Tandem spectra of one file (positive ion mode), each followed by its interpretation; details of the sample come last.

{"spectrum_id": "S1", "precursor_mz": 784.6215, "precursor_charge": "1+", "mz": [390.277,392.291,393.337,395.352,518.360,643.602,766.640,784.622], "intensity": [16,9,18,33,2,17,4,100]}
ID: C45H87NO7P+; most likely C45H86NO7P as [M+H]+. No structure assigned. Class: Glycerophospholipids. Confidence 0.99. tR 8.3 min.
Peak assignments: 393.337 C25H45O3+; 395.352 C25H47O3+; 518.360 C27H53NO6P+; 643.602 C43H79O3+ loss of C2H8NO4P; 784.622 C45H87NO7P+ precursor

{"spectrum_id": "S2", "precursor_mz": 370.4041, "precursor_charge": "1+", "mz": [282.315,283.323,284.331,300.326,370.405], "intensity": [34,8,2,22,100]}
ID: Ion formula C24H52NO+; adduct and structure open. Class: Organonitrogen compounds. Confidence 0.99. tR 8.3 min.
Peak assignments: 282.315 C19H40N+ loss of C5H12O; 284.331 C19H42N+ loss of C5H10O; 300.326 C19H42NO+ loss of C5H10; 370.405 C24H52NO+ precursor

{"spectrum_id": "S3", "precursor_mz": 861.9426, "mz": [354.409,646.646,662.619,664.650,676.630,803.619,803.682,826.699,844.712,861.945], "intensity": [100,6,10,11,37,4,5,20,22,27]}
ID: Not annotated. tR 8.4 min.

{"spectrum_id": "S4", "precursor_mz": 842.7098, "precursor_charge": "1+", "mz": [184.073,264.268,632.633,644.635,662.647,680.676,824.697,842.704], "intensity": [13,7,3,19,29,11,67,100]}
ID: C49H96NO9+; most likely C49H95NO9 as [M+H]+. No structure assigned. Class: Sphingolipids. Confidence 0.99. tR 8.5 min.
Peak assignments: 264.268 C18H34N+; 632.633 C42H82NO2+; 644.635 C43H82NO2+ loss of C6H14O7; 662.647 C43H84NO3+ loss of C6H12O6; 824.697 C49H94NO8+ loss of H2O; 842.704 C49H96NO9+ precursor

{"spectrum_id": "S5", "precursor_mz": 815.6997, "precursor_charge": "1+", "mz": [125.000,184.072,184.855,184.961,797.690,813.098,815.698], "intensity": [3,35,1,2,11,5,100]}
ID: Level 3: SM 42:1;O2 | C47H95N2O6P | [M+H]+. Sum composition; the individual chains are not resolved. tR 8.3 min.
Peak assignments: 125.000 C2H6O4P+; 184.072 C5H15NO4P+; 797.690 C47H94N2O5P+ loss of H2O; 815.698 C47H96N2O6P+ precursor

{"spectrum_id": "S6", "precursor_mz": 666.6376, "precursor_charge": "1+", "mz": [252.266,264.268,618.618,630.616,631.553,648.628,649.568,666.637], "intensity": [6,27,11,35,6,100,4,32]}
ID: Lipid Cer 42:1;O3 (C42H83NO4, [M+H]+); chains and positions are not fixed. Confidence 0.99. tR 8.2 min.
Peak assignments: 252.266 C17H34N+; 264.268 C18H34N+; 618.618 C41H80NO2+ loss of CH4O2; 630.616 C42H80NO2+ loss of 2 H2O; 648.628 C42H82NO3+ loss of H2O; 666.637 C42H84NO4+ precursor

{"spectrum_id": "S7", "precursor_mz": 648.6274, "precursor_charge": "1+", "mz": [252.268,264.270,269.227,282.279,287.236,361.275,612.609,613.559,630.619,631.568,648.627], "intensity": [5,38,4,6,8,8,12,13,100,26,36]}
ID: Head-group and chain ions give ceramide: Cer 18:1;O2/24:1, C42H81NO3, [M+H]+. Double-bond positions are not determined. tR 8.5 min.
Peak assignments: 252.268 C17H34N+; 264.270 C18H34N+; 269.227 C20H29+; 282.279 C18H36NO+; 287.236 C20H31O+; 612.609 C42H78NO+ loss of 2 H2O; 630.619 C42H80NO2+ loss of H2O; 648.627 C42H82NO3+ precursor

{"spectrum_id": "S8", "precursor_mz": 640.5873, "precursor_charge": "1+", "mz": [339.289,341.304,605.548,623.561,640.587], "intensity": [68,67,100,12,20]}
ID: [M+NH4]+ of DG 18:0_18:1, C39H74O5 (rule-based lipid annotation). Chain lengths come from the fragments; sn-positions and double-bond positions are open. tR 8.4 min.
Peak assignments: 339.289 C21H39O3+; 341.304 C21H41O3+; 605.548 C39H73O4+ loss of H2O + NH3; 623.561 C39H75O5+ loss of NH3; 640.587 C39H78NO5+ precursor

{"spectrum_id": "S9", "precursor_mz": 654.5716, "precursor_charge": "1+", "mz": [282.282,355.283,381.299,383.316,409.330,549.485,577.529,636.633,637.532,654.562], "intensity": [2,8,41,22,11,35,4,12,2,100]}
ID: C39H76NO6+; most likely C39H72O6 as [M+NH4]+. No structure assigned. Class: Glycerolipids. Confidence 0.96. tR 8.4 min.
Peak assignments: 355.283 C21H39O4+; 381.299 C23H41O4+; 383.316 C23H43O4+; 409.330 C25H45O4+; 549.485 C35H65O4+ loss of C4H11NO2; 654.562 C39H76NO6+ precursor

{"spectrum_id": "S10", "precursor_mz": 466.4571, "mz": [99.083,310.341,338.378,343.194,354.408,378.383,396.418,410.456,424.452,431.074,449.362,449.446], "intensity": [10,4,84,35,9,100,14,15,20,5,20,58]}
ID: Not annotated. tR 8.5 min.

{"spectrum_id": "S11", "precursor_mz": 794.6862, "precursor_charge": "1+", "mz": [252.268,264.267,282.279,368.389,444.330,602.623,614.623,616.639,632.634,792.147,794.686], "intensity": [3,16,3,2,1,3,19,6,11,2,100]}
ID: C48H92NO7+; most likely C48H93NO8 as [M+H-H2O]+. No structure assigned. Class: Sphingolipids. Confidence 0.99. tR 8.4 min.
Peak assignments: 252.268 C17H34N+; 264.267 C18H34N+; 282.279 C18H36NO+; 368.389 C24H50NO+; 444.330 C24H46NO6+; 602.623 C41H80NO+ loss of C7H12O6; 614.623 C42H80NO+ loss of C6H12O6; 616.639 C42H82NO+ loss of C6H10O6; 632.634 C42H82NO2+ loss of C6H10O5; 794.686 C48H92NO7+ precursor

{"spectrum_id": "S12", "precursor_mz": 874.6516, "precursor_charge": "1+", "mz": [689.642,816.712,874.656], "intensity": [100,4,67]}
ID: phosphatidylserine; PS 42:1; C48H92NO10P; [M+H]+. tR 8.5 min.
Peak assignments: 689.642 C45H85O4+ loss of C3H8NO6P; 874.656 C48H93NO10P+ precursor

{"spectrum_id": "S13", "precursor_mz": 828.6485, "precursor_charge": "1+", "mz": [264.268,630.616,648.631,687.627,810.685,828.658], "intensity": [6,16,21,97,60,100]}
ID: PE 42:2, C47H90NO8P, [M+H]+; phosphatidylethanolamine by its class-specific fragments. tR 8.5 min.
Peak assignments: 264.268 C18H34N+; 630.616 C42H80NO2+ loss of C5H11O6P; 648.631 C42H82NO3+ loss of C5H9O5P; 687.627 C45H83O4+ loss of C2H8NO4P

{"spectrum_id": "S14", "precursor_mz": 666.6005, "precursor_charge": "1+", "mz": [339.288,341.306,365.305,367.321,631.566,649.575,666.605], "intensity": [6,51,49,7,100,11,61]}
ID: DG 18:0_20:2, C41H76O5, [M+NH4]+; diacylglycerol by its class-specific fragments. tR 8.5 min.
Peak assignments: 339.288 C21H39O3+; 341.306 C21H41O3+; 365.305 C23H41O3+; 367.321 C23H43O3+; 631.566 C41H75O4+ loss of H2O + NH3; 649.575 C41H77O5+ loss of NH3; 666.605 C41H80NO5+ precursor

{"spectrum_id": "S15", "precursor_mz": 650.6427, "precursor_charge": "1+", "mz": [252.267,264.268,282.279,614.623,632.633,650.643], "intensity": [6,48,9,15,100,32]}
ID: Cer 18:1;O2/24:0, C42H83NO3, [M+H]+; ceramide by its class-specific fragments. tR 8.3 min.
Peak assignments: 252.267 C17H34N+; 264.268 C18H34N+; 282.279 C18H36NO+; 614.623 C42H80NO+ loss of 2 H2O; 632.633 C42H82NO2+ loss of H2O; 650.643 C42H84NO3+ precursor

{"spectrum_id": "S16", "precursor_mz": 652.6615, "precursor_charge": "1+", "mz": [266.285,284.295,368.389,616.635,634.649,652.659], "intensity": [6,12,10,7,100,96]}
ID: [M+H]+ of Cer 42:0;O2, C42H85NO3; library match, given at the level the spectrum supports. Sum composition; the individual chains are not resolved. Belongs to ceramide. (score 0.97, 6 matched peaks). tR 8.5 min.
Peak assignments: 266.285 C18H36N+; 284.295 C18H38NO+; 368.389 C24H50NO+; 616.635 C42H82NO+ loss of 2 H2O; 634.649 C42H84NO2+ loss of H2O; 652.659 C42H86NO3+ precursor

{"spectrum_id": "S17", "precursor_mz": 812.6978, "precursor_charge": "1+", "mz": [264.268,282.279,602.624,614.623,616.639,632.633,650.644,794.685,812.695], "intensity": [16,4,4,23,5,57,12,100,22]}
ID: Ion formula C48H94NO8+; adduct and structure open. Class: Sphingolipids. Confidence 1.00. tR 8.4 min.
Peak assignments: 264.268 C18H34N+; 282.279 C18H36NO+; 602.624 C41H80NO+; 614.623 C42H80NO+ loss of C6H14O7; 616.639 C42H82NO+ loss of C6H12O7; 632.633 C42H82NO2+ loss of C6H12O6; 650.644 C42H84NO3+ loss of C6H10O5; 794.685 C48H92NO7+ loss of H2O; 812.695 C48H94NO8+ precursor

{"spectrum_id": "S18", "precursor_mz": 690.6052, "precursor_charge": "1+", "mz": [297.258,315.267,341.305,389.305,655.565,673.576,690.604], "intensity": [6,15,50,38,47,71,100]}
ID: [M+NH4]+ of DG 18:0_22:4, C43H76O5 (rule-based lipid annotation). Chain lengths come from the fragments; sn-positions and double-bond positions are open. tR 8.4 min.
Peak assignments: 297.258 C22H33+; 315.267 C22H35O+; 341.305 C21H41O3+; 389.305 C25H41O3+; 655.565 C43H75O4+ loss of H2O + NH3; 673.576 C43H77O5+ loss of NH3; 690.604 C43H80NO5+ precursor

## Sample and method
Source: Mus musculus
Study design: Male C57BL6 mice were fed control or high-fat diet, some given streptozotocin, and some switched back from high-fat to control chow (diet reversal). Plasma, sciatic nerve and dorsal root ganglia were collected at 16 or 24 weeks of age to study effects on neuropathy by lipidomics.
Time: 24 weeks of age
Strain: C57BL/6
Treatment: high-fat diet plus streptozotocin, diet reversed to control
Material: dorsal root ganglia
Data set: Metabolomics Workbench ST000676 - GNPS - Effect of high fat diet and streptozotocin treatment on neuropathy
